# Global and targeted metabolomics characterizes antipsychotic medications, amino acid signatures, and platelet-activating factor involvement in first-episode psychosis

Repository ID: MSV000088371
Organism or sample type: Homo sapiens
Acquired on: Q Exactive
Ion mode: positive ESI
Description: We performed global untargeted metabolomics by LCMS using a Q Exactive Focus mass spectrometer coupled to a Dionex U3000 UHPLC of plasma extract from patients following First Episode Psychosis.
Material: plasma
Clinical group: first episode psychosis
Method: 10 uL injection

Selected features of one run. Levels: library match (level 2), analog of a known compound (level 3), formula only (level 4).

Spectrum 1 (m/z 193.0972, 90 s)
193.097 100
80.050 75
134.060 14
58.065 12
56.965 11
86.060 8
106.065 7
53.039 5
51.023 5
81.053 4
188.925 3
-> Level 3: C10H12N2O2 | [M+H]+ | 3-Hydroxycotinine or isomer | CN1C(=O)C(O)CC1c1cccnc1. Class: Pyridines and derivatives.
Annotated peaks: 58.065 C3H8N+; 80.050 C5H6N+; 86.060 C4H8NO+; 106.065 C7H8N+; 134.060 C8H8NO+; 193.097 precursor

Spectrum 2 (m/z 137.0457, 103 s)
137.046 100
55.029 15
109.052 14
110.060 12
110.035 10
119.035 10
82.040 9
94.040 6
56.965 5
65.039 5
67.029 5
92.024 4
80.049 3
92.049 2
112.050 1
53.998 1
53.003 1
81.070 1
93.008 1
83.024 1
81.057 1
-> Ion C5H5N4O+, likely [M+H]+ of C5H4N4O; structure open. Likely class: Imidazopyrimidines.
Structure candidates for C5H4N4O [M+H]+, most likely first: Hypoxanthine, Oc1ncnc2nc[nH]c12 (0.28); Allopurinol, Oc1ncnc2n[nH]cc12 (0.18); 8H-purin-2-ol, Oc1ncc2c(n1)=NCN=2 (0.14); 3,4-dihydroimidazo[4,5-b]pyrazin-5-one, O=c1cnc2nc[nH]c2[nH]1 (0.06); 1H-imidazo[4,5-d][1,2,6]oxadiazepine, C1=NOC=Nc2nc[nH]c21 (0.04); something else (0.30)
Annotated peaks: 53.003 C3HO+; 53.998 C2NO+; 55.029 C2H3N2+; 67.029 C3H3N2+; 82.040 C3H4N3+; 83.024 C3H3N2O+; 92.024 C4H2N3+; 93.008 C4HN2O+; 94.040 C4H4N3+; 110.035 C4H4N3O+; 119.035 C5H3N4+; 137.046 precursor

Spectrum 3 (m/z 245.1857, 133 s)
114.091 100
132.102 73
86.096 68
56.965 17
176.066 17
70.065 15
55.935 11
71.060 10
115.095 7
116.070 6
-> Ion C12H25N2O3+, likely [M+H]+ of C12H24N2O3; structure open. Likely class: Carboxylic acids and derivatives.
Structure candidates for C12H24N2O3 [M+H]+, most likely first: 2-(6-aminohexanoylamino)-4-methylpentanoic acid, CC(C)CC(NC(=O)CCCCCN)C(=O)O (0.07); 6-[(2-amino-4-methylpentanoyl)amino]hexanoic acid, CC(C)CC(N)C(=O)NCCCCCC(=O)O (0.04); something else (0.89)
Annotated peaks: 70.065 C4H8N+; 71.060 C3H7N2+; 86.096 C5H12N+; 114.091 C6H12NO+; 116.070 C5H10NO2+; 132.102 C6H14NO2+

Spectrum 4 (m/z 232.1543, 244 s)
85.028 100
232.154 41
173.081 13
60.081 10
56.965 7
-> C11H21NO4, seen as [M+H]+: CAR 4:0. Belongs to acylcarnitine.
Annotated peaks: 60.081 C3H10N+; 85.028 C4H5O2+; 173.081 C8H13O4+; 232.154 precursor

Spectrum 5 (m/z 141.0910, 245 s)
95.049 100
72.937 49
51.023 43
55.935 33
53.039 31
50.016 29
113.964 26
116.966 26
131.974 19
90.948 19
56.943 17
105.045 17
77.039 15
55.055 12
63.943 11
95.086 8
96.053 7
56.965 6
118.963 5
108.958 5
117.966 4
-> Composition C8H13O2+; not identified further.
Annotated peaks: 50.016 C4H2+•; 51.023 C4H3+; 53.039 C4H5+; 55.055 C4H7+; 77.039 C6H5+; 95.049 C6H7O+; 95.086 C7H11+

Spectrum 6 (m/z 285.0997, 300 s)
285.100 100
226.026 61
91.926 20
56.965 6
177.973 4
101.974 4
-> Composition C14H18KN2O2+; not identified further. Another ion of the same compound would help confirm this.
Annotated peaks: 101.974 C4HKN+; 226.026 C11H9KNO2+; 285.100 precursor

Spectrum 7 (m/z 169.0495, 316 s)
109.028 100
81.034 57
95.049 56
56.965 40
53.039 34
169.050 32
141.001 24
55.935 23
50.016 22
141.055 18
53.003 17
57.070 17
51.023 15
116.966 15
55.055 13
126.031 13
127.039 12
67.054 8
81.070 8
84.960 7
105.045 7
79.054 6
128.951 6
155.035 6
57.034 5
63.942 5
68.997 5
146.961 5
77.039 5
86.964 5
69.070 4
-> Ion C8H9O4+, likely [M+H]+ of C8H8O4; structure open. Likely class: Phenols.
Structure candidates for C8H8O4 [M+H]+, most likely first: 2,6-Dimethoxyquinone, COC1=CC(=O)C=C(OC)C1=O (0.43); 5-Hydroxyvanillin, COc1cc(C=O)cc(O)c1O (0.12); something else (0.45)
Annotated peaks: 50.016 C4H2+•; 51.023 C4H3+; 53.003 C3HO+; 53.039 C4H5+; 55.055 C4H7+; 57.034 C3H5O+; 67.054 C5H7+; 68.997 C3HO2+; 69.070 C5H9+; 77.039 C6H5+; 79.054 C6H7+; 81.034 C5H5O+; 81.070 C6H9+; 95.049 C6H7O+; 109.028 C6H5O2+; 126.031 C6H6O3+•; 127.039 C6H7O3+; 141.055 C7H9O3+; 155.035 C7H7O4+; 169.050 precursor

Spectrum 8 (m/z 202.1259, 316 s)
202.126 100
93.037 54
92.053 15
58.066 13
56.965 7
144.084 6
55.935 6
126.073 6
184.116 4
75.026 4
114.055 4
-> Tentative composition C10H20NOS+.
Annotated peaks: 58.066 C3H8N+; 75.026 C3H7S+; 92.053 C3H10NS+; 93.037 C3H9OS+; 144.084 C7H14NS+; 184.116 C10H18NS+; 202.126 precursor
